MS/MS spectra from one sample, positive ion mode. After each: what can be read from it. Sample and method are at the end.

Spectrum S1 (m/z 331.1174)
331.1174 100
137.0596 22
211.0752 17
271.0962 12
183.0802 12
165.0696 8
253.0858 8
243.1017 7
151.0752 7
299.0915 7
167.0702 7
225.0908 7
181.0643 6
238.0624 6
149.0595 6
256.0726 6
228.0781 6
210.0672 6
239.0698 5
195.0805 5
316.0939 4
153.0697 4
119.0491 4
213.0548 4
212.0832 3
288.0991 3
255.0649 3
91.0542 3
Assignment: C18H19O6+; most likely C18H18O6 as [M+H]+. No structure assigned. Observed at 222 s.
Peak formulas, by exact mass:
91.0542 C7H7+
119.0491 C8H7O+
137.0596 C8H9O2+
149.0595 C9H9O2+
151.0752 C9H11O2+
153.0697 C12H9+
165.0696 C13H9+
167.0702 C9H11O3+
181.0643 C13H9O+
183.0802 C13H11O+
195.0805 C14H11O+
210.0672 C14H10O2+•
211.0752 C14H11O2+
212.0832 C14H12O2+•
213.0548 C13H9O3+
225.0908 C15H13O2+
228.0781 C14H12O3+•
238.0624 C15H10O3+•
239.0698 C15H11O3+ (loss of C3H8O3)
243.1017 C15H15O3+ (loss of C3H4O3)
253.0858 C16H13O3+ (loss of C2H6O3)
255.0649 C15H11O4+ (loss of C3H8O2)
256.0726 C15H12O4+•
271.0962 C16H15O4+ (loss of C2H4O2)
288.0991 C16H16O5+•
299.0915 C17H15O5+ (loss of CH4O)
316.0939 C17H16O6+•
331.1174 C18H19O6+ precursor

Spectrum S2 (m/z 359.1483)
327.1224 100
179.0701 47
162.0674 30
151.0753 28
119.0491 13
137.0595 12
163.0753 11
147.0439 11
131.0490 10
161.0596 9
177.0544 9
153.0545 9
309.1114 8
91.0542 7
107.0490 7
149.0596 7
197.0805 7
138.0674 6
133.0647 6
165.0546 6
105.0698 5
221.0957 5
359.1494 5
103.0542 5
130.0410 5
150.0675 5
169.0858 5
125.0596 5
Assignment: Ion formula C20H23O6+; adduct and structure open. Observed at 223 s.
Peak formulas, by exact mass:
91.0542 C7H7+
103.0542 C8H7+
105.0698 C8H9+
107.0490 C7H7O+
119.0491 C8H7O+
125.0596 C7H9O2+
131.0490 C9H7O+
133.0647 C9H9O+
137.0595 C8H9O2+
147.0439 C9H7O2+
149.0596 C9H9O2+
151.0753 C9H11O2+
153.0545 C8H9O3+
161.0596 C10H9O2+
162.0674 C10H10O2+•
163.0753 C10H11O2+
165.0546 C9H9O3+
169.0858 C9H13O3+
177.0544 C10H9O3+
179.0701 C10H11O3+
197.0805 C10H13O4+
221.0957 C16H13O+
309.1114 C19H17O4+ (loss of CH6O2)
327.1224 C19H19O5+ (loss of CH4O)
359.1494 C20H23O6+ precursor

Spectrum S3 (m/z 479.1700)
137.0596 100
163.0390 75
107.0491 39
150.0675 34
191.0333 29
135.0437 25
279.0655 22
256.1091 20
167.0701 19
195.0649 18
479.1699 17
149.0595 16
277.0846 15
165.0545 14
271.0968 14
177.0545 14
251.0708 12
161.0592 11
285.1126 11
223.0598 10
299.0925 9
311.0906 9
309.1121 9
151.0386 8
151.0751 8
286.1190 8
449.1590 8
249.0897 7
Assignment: Best ion formula, uncertain: C27H27O8+. Observed at 224 s.
Peak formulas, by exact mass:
107.0491 C7H7O+
135.0437 C8H7O2+
137.0596 C8H9O2+
149.0595 C9H9O2+
150.0675 C9H10O2+•
151.0386 C8H7O3+
151.0751 C9H11O2+
161.0592 C10H9O2+
163.0390 C9H7O3+
165.0545 C9H9O3+
167.0701 C9H11O3+
177.0545 C10H9O3+
191.0333 C10H7O4+
195.0649 C10H11O4+
223.0598 C11H11O5+
251.0708 C16H11O3+
256.1091 C16H16O3+•
271.0968 C16H15O4+
279.0655 C17H11O4+
285.1126 C17H17O4+
309.1121 C19H17O4+
311.0906 C18H15O5+
449.1590 C26H25O7+ (loss of CH2O)
479.1699 C27H27O8+ precursor

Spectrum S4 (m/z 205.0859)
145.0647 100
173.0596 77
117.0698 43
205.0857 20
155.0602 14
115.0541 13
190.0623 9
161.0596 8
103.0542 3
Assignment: Level 3: related to the [M+H-H2O]+ ion of Sinapyl alcohol, COc1cc(C=CCO)cc(OC)c1O, with +C (+12.0000 Da). Ion formula C12H13O3+. The formula is firmer than the structure. Observed at 231 s.
Peak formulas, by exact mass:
103.0542 C8H7+
115.0541 C9H7+ (loss of C3H6O3)
117.0698 C9H9+ (loss of C3H4O3)
145.0647 C10H9O+ (loss of C2H4O2)
161.0596 C10H9O2+ (loss of C2H4O)
173.0596 C11H9O2+ (loss of CH4O)
205.0857 C12H13O3+ precursor

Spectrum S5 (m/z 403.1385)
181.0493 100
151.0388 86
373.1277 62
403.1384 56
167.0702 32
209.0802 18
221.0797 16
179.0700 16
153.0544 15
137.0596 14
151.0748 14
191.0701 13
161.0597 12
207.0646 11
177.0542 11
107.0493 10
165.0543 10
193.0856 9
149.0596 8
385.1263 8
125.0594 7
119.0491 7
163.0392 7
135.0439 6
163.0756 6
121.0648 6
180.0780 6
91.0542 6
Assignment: Ion formula C21H23O8+; adduct and structure open. Observed at 227 s.
Peak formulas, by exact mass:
91.0542 C7H7+
107.0493 C7H7O+
119.0491 C8H7O+
121.0648 C8H9O+
125.0594 C7H9O2+
135.0439 C8H7O2+
137.0596 C8H9O2+
149.0596 C9H9O2+
151.0388 C8H7O3+
151.0748 C9H11O2+
153.0544 C8H9O3+
161.0597 C10H9O2+
163.0392 C9H7O3+
163.0756 C10H11O2+
165.0543 C9H9O3+
167.0702 C9H11O3+
177.0542 C10H9O3+
179.0700 C10H11O3+
181.0493 C9H9O4+
191.0701 C11H11O3+
193.0856 C11H13O3+
207.0646 C11H11O4+
209.0802 C11H13O4+
373.1277 C20H21O7+ (loss of CH2O)
403.1384 C21H23O8+ precursor

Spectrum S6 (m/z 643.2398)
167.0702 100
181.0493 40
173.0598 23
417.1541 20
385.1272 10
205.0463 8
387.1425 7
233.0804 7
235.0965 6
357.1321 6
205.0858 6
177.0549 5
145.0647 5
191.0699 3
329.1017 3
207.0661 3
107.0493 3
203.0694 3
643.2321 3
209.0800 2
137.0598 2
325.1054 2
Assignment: Ion formula C33H39O13+; adduct and structure open. Class: Furanoid lignans. Observed at 219 s.
Peak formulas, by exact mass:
145.0647 C10H9O+
167.0702 C9H11O3+
173.0598 C11H9O2+
177.0549 C10H9O3+
181.0493 C9H9O4+
205.0858 C12H13O3+
233.0804 C13H13O4+
235.0965 C13H15O4+
357.1321 C20H21O6+
385.1272 C21H21O7+
387.1425 C21H23O7+
417.1541 C22H25O8+
643.2321 C33H39O13+ precursor

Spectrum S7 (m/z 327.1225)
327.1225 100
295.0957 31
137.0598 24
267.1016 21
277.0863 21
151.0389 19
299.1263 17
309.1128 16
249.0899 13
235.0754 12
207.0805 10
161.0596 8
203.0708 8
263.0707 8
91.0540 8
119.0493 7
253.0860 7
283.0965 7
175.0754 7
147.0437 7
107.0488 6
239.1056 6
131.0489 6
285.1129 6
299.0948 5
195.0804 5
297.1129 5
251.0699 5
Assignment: Ion formula C19H19O5+; adduct and structure open. Observed at 220 s.
Peak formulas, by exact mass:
91.0540 C7H7+
107.0488 C7H7O+
119.0493 C8H7O+
131.0489 C9H7O+
137.0598 C8H9O2+
147.0437 C9H7O2+
151.0389 C8H7O3+
161.0596 C10H9O2+
175.0754 C11H11O2+
195.0804 C14H11O+
203.0708 C12H11O3+
207.0805 C15H11O+
235.0754 C16H11O2+ (loss of C3H8O3)
239.1056 C16H15O2+ (loss of C3H4O3)
249.0899 C17H13O2+ (loss of C2H6O3)
251.0699 C16H11O3+ (loss of C3H8O2)
253.0860 C16H13O3+ (loss of C3H6O2)
263.0707 C17H11O3+ (loss of C2H8O2)
267.1016 C17H15O3+ (loss of C2H4O2)
277.0863 C18H13O3+ (loss of CH6O2)
283.0965 C17H15O4+ (loss of C2H4O)
285.1129 C17H17O4+ (loss of C2H2O)
295.0957 C18H15O4+ (loss of CH4O)
297.1129 C18H17O4+ (loss of CH2O)
309.1128 C19H17O4+ (loss of H2O)
327.1225 C19H19O5+ precursor

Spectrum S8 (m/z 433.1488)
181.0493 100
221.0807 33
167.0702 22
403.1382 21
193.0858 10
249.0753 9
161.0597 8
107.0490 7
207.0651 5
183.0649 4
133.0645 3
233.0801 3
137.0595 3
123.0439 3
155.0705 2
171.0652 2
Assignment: Ion formula C22H25O9+; adduct and structure open. Observed at 228 s.
Peak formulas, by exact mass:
107.0490 C7H7O+
161.0597 C10H9O2+
167.0702 C9H11O3+
181.0493 C9H9O4+
193.0858 C11H13O3+
207.0651 C11H11O4+
221.0807 C12H13O4+
249.0753 C13H13O5+
403.1382 C21H23O8+ (loss of CH2O)

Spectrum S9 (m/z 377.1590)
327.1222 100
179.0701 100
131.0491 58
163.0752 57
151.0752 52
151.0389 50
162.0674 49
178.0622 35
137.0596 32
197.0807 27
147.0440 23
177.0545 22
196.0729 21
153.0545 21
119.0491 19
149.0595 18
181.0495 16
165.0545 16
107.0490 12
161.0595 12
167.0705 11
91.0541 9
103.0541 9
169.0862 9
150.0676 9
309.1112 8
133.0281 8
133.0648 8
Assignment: Ion formula C20H25O7+; adduct and structure open. Observed at 224 s.
Peak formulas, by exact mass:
91.0541 C7H7+
103.0541 C8H7+
107.0490 C7H7O+
119.0491 C8H7O+
131.0491 C9H7O+
133.0281 C8H5O2+
133.0648 C9H9O+
137.0596 C8H9O2+
147.0440 C9H7O2+
149.0595 C9H9O2+
151.0389 C8H7O3+
151.0752 C9H11O2+
153.0545 C8H9O3+
161.0595 C10H9O2+
162.0674 C10H10O2+•
163.0752 C10H11O2+
165.0545 C9H9O3+
167.0705 C9H11O3+
169.0862 C9H13O3+
177.0545 C10H9O3+
178.0622 C10H10O3+•
179.0701 C10H11O3+
181.0495 C9H9O4+
196.0729 C10H12O4+•
197.0807 C10H13O4+
309.1112 C19H17O4+ (loss of CH8O3)
327.1222 C19H19O5+ (loss of CH6O2)

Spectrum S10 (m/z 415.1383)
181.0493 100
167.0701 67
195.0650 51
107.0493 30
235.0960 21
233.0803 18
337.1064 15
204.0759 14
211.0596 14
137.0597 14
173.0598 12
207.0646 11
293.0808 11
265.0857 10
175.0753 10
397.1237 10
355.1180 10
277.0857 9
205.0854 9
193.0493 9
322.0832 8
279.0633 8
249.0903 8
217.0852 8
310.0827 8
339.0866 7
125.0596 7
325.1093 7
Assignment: Ion formula C22H23O8+; adduct and structure open. Observed at 219 s.
Peak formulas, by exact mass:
107.0493 C7H7O+
125.0596 C7H9O2+
137.0597 C8H9O2+
167.0701 C9H11O3+
173.0598 C11H9O2+
175.0753 C11H11O2+
181.0493 C9H9O4+
193.0493 C10H9O4+
195.0650 C10H11O4+
205.0854 C12H13O3+
207.0646 C11H11O4+
211.0596 C10H11O5+
217.0852 C13H13O3+
233.0803 C13H13O4+
235.0960 C13H15O4+
249.0903 C17H13O2+
265.0857 C17H13O3+
277.0857 C18H13O3+
293.0808 C18H13O4+
337.1064 C20H17O5+ (loss of C2H6O3)
339.0866 C19H15O6+ (loss of C3H8O2)
355.1180 C20H19O6+ (loss of C2H4O2)

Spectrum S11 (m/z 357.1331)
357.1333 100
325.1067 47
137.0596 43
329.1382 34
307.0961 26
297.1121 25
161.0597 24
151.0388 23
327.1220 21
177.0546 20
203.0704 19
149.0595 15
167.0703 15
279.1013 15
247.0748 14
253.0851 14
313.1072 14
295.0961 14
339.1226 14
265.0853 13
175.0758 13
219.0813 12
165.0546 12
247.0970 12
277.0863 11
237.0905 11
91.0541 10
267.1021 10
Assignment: Ion formula C20H21O6+; adduct and structure open. Observed at 229 s.
Peak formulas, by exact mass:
91.0541 C7H7+
137.0596 C8H9O2+
149.0595 C9H9O2+
151.0388 C8H7O3+
161.0597 C10H9O2+
165.0546 C9H9O3+
167.0703 C9H11O3+
175.0758 C11H11O2+
177.0546 C10H9O3+
203.0704 C12H11O3+
219.0813 C16H11O+
237.0905 C16H13O2+
247.0748 C17H11O2+
247.0970 C14H15O4+
253.0851 C16H13O3+
265.0853 C17H13O3+ (loss of C3H8O3)
267.1021 C17H15O3+ (loss of C3H6O3)
277.0863 C18H13O3+ (loss of C2H8O3)
279.1013 C18H15O3+ (loss of C2H6O3)
295.0961 C18H15O4+ (loss of C2H6O2)
297.1121 C18H17O4+ (loss of C2H4O2)
307.0961 C19H15O4+ (loss of CH6O2)
313.1072 C18H17O5+ (loss of C2H4O)
325.1067 C19H17O5+ (loss of CH4O)
327.1220 C19H19O5+ (loss of CH2O)
329.1382 C19H21O5+ (loss of CO)
339.1226 C20H19O5+ (loss of H2O)
357.1333 C20H21O6+ precursor

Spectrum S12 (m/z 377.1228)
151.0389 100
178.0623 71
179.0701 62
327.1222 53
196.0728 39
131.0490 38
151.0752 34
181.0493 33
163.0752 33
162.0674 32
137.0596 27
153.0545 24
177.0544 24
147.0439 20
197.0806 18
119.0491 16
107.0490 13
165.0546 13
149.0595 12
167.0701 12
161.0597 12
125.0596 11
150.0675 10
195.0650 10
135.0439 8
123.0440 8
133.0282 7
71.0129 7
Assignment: C19H21O8+; most likely C19H20O8 as [M+H]+. No structure assigned. Observed at 222 s.
Peak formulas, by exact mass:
71.0129 C3H3O2+
107.0490 C7H7O+
119.0491 C8H7O+
123.0440 C7H7O2+
125.0596 C7H9O2+
131.0490 C9H7O+
133.0282 C8H5O2+
135.0439 C8H7O2+
137.0596 C8H9O2+
147.0439 C9H7O2+
149.0595 C9H9O2+
150.0675 C9H10O2+•
151.0389 C8H7O3+
151.0752 C9H11O2+
153.0545 C8H9O3+
161.0597 C10H9O2+
162.0674 C10H10O2+•
163.0752 C10H11O2+
165.0546 C9H9O3+
167.0701 C9H11O3+
177.0544 C10H9O3+
178.0623 C10H10O3+•
179.0701 C10H11O3+
181.0493 C9H9O4+
195.0650 C10H11O4+
196.0728 C10H12O4+•
197.0806 C10H13O4+

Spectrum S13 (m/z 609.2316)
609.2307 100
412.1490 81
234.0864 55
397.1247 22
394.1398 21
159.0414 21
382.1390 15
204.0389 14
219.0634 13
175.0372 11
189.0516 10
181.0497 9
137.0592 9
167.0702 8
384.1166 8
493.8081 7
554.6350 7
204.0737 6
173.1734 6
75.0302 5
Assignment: No confident match or formula. Observed at 229 s.

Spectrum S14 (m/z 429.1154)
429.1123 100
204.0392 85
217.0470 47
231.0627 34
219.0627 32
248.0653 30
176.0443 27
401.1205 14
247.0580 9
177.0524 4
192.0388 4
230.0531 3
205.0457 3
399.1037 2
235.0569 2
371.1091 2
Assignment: Unassigned. Observed at 222 s.

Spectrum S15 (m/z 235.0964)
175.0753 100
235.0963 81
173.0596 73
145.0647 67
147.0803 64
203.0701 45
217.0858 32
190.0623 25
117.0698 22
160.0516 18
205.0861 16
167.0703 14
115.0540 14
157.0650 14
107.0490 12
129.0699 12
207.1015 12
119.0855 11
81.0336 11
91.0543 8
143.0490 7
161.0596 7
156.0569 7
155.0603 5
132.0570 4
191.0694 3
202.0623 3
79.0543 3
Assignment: C13H15O4+; most likely C13H14O4 as [M+H]+. No structure assigned. Observed at 232 s.
Peak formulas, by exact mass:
81.0336 C5H5O+
91.0543 C7H7+
107.0490 C7H7O+
115.0540 C9H7+
117.0698 C9H9+
119.0855 C9H11+
129.0699 C10H9+
143.0490 C10H7O+ (loss of C3H8O3)
145.0647 C10H9O+ (loss of C3H6O3)
147.0803 C10H11O+ (loss of C3H4O3)
157.0650 C11H9O+ (loss of C2H6O3)
160.0516 C10H8O2+•
161.0596 C10H9O2+ (loss of C3H6O2)
167.0703 C9H11O3+ (loss of C4H4O)
173.0596 C11H9O2+ (loss of C2H6O2)
175.0753 C11H11O2+ (loss of C2H4O2)
190.0623 C11H10O3+•
203.0701 C12H11O3+ (loss of CH4O)
205.0861 C12H13O3+ (loss of CH2O)
207.1015 C12H15O3+ (loss of CO)
217.0858 C13H13O3+ (loss of H2O)
235.0963 C13H15O4+ precursor

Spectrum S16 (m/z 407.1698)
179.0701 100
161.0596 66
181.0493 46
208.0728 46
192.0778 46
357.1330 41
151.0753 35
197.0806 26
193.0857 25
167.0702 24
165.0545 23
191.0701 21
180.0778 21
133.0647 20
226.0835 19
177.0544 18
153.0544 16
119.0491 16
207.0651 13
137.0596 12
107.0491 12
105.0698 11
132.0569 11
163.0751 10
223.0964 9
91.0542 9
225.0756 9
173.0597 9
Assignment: C21H27O8+; most likely C21H26O8 as [M+H]+. No structure assigned. Observed at 221 s.
Peak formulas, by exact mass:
91.0542 C7H7+
105.0698 C8H9+
107.0491 C7H7O+
119.0491 C8H7O+
132.0569 C9H8O+•
133.0647 C9H9O+
137.0596 C8H9O2+
151.0753 C9H11O2+
153.0544 C8H9O3+
161.0596 C10H9O2+
163.0751 C10H11O2+
165.0545 C9H9O3+
167.0702 C9H11O3+
173.0597 C11H9O2+
177.0544 C10H9O3+
179.0701 C10H11O3+
180.0778 C10H12O3+•
181.0493 C9H9O4+
191.0701 C11H11O3+
192.0778 C11H12O3+•
193.0857 C11H13O3+
197.0806 C10H13O4+
207.0651 C11H11O4+
208.0728 C11H12O4+•
223.0964 C12H15O4+
225.0756 C11H13O5+
226.0835 C11H14O5+•
357.1330 C20H21O6+ (loss of CH6O2)
Chance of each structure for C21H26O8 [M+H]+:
COc1cc(C(O)C(CO)Oc2c(OC)cc(C=CCO)cc2OC)ccc1O, p=0.06
COc1cc(C2Oc3cc(CCCO)cc(OC)c3OC2CO)cc(OC)c1O (in silico), p=0.05
other, p=0.89

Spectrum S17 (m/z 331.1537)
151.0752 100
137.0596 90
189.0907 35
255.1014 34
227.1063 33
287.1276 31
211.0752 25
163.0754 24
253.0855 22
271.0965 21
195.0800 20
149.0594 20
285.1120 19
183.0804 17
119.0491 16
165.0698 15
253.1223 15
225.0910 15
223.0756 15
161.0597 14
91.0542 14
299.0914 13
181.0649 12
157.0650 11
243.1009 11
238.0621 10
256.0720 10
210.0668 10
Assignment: Ion formula C19H23O5+; adduct and structure open. Observed at 218 s.
Peak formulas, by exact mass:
91.0542 C7H7+
119.0491 C8H7O+
137.0596 C8H9O2+
149.0594 C9H9O2+
151.0752 C9H11O2+
157.0650 C11H9O+
161.0597 C10H9O2+
163.0754 C10H11O2+
165.0698 C13H9+
181.0649 C13H9O+
183.0804 C13H11O+
189.0907 C12H13O2+
195.0800 C14H11O+
211.0752 C14H11O2+
225.0910 C15H13O2+
227.1063 C15H15O2+
243.1009 C15H15O3+ (loss of C4H8O2)
253.0855 C16H13O3+ (loss of C3H10O2)
253.1223 C17H17O2+ (loss of C2H6O3)
255.1014 C16H15O3+ (loss of C3H8O2)
256.0720 C15H12O4+•
271.0965 C16H15O4+ (loss of C3H8O)
285.1120 C17H17O4+ (loss of C2H6O)
287.1276 C17H19O4+ (loss of C2H4O)

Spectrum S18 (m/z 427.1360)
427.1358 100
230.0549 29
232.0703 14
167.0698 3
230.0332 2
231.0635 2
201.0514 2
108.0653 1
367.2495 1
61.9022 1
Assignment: C21H24NaO8+; most likely C21H24O8 as [M+Na]+. No structure assigned. Observed at 218 s.
Peak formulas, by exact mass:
167.0698 C9H11O3+
201.0514 C10H10NaO3+
230.0549 C11H11NaO4+•
231.0635 C11H12NaO4+
232.0703 C11H13NaO4+•
427.1358 C21H24NaO8+ precursor
Chance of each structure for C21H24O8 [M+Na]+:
armaosigenin, COc1cc(C(O)C(CO)Oc2c(OC)cc(C=CC=O)cc2OC)ccc1O, p=0.21
COC(=O)C=Cc1ccc(OC(CO)C(O)c2ccc(O)c(OC)c2)c(OC)c1, p=0.03
other, p=0.76

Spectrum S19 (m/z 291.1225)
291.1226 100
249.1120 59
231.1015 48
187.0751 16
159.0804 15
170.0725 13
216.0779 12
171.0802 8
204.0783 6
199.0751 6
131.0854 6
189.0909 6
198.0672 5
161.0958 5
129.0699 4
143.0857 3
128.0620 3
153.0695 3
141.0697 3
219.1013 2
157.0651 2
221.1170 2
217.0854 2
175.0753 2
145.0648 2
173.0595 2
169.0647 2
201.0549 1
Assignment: Ion formula C16H19O5+; adduct and structure open. Observed at 230 s.
Peak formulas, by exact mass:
129.0699 C10H9+
131.0854 C10H11+
141.0697 C11H9+
143.0857 C11H11+
153.0695 C12H9+
159.0804 C11H11O+
161.0958 C11H13O+
170.0725 C12H10O+•
171.0802 C12H11O+
187.0751 C12H11O2+
189.0909 C12H13O2+
199.0751 C13H11O2+ (loss of C3H8O3)
204.0783 C12H12O3+•
216.0779 C13H12O3+•
219.1013 C13H15O3+ (loss of C3H4O2)
231.1015 C14H15O3+ (loss of C2H4O2)
249.1120 C14H17O4+ (loss of C2H2O)
291.1226 C16H19O5+ precursor
Chance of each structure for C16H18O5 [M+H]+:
C=C(COC(C)=O)C1Cc2cc(C(C)=O)c(OC)cc2O1, p=0.07
COc1c(OC)c(OC(C)=O)c2cc(C)c(C)cc2c1O, p=0.04
C=C(COC(C)=O)C1Cc2cc(OC)c(C(C)=O)cc2O1, p=0.03
other, p=0.86

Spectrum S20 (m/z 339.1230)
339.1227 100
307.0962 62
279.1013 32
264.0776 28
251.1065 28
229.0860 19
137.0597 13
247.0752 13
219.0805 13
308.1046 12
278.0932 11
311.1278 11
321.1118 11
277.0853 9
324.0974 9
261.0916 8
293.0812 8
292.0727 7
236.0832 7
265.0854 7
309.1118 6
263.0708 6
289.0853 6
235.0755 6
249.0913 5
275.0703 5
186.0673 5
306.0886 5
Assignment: Ion formula C20H19O5+; adduct and structure open. Observed at 229 s.
Peak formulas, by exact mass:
137.0597 C8H9O2+
219.0805 C16H11O+
229.0860 C14H13O3+
235.0755 C16H11O2+
236.0832 C16H12O2+•
247.0752 C17H11O2+ (loss of C3H8O3)
249.0913 C17H13O2+ (loss of C3H6O3)
251.1065 C17H15O2+ (loss of C3H4O3)
261.0916 C18H13O2+ (loss of C2H6O3)
263.0708 C17H11O3+ (loss of C3H8O2)
264.0776 C17H12O3+•
265.0854 C17H13O3+ (loss of C3H6O2)
275.0703 C18H11O3+ (loss of C2H8O2)
277.0853 C18H13O3+ (loss of C2H6O2)
278.0932 C18H14O3+•
279.1013 C18H15O3+ (loss of C2H4O2)
289.0853 C19H13O3+ (loss of CH6O2)
292.0727 C18H12O4+•
293.0812 C18H13O4+ (loss of C2H6O)
307.0962 C19H15O4+ (loss of CH4O)
308.1046 C19H16O4+•
309.1118 C19H17O4+ (loss of CH2O)
311.1278 C19H19O4+ (loss of CO)
321.1118 C20H17O4+ (loss of H2O)
339.1227 C20H19O5+ precursor

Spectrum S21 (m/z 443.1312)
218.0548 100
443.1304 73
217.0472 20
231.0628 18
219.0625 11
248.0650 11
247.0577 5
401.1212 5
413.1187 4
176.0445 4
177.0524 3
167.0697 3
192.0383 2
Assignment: C21H24NaO9+; most likely C21H24O9 as [M+Na]+. No structure assigned. Observed at 227 s.
Peak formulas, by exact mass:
217.0472 C10H10NaO4+
218.0548 C10H11NaO4+•
219.0625 C10H12NaO4+
231.0628 C11H12NaO4+
247.0577 C11H12NaO5+
248.0650 C11H13NaO5+•
401.1212 C19H22NaO8+ (loss of C2H2O)
443.1304 C21H24NaO9+ precursor

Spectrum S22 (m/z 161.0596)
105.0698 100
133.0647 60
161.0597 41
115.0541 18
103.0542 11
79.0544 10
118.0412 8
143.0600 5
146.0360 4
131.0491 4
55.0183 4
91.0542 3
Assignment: Ion formula C10H9O2+; adduct and structure open. Observed at 223 s.
Peak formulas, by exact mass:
79.0544 C6H7+ (loss of C4H2O2)
103.0542 C8H7+ (loss of C2H2O2)
105.0698 C8H9+ (loss of C2O2)
115.0541 C9H7+ (loss of CH2O2)
133.0647 C9H9O+ (loss of CO)
161.0597 C10H9O2+ precursor

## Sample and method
Source given for the study: environmental samples
MS platform: Q Exactive
Sample: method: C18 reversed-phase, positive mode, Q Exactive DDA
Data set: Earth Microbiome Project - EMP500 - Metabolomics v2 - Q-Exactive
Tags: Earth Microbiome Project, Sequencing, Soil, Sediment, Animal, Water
